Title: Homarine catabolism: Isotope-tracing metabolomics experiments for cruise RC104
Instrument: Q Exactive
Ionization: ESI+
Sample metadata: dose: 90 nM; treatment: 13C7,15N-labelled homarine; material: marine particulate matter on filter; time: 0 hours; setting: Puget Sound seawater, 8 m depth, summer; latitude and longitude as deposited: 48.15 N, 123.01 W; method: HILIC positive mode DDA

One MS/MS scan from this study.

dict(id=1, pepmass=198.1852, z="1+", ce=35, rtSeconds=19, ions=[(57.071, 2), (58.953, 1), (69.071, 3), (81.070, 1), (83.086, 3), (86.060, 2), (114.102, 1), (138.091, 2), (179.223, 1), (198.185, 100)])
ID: Ion formula C12H24NO+; adduct and structure open. (p = 1.00).
Chance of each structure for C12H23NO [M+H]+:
  Azacyclotridecan-2-one, O=C1CCCCCCCCCCCN1: 0.08
  1-(dimethylamino)-3,7-dimethyloct-6-en-2-one, CC(C)=CCCC(C)C(=O)CN(C)C: 0.03
  other: 0.89
Annotated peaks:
  57.071 C4H9+
  69.071 C5H9+
  81.070 C6H9+
  83.086 C6H11+
  86.060 C4H8NO+
  198.185 C12H24NO+ (precursor)
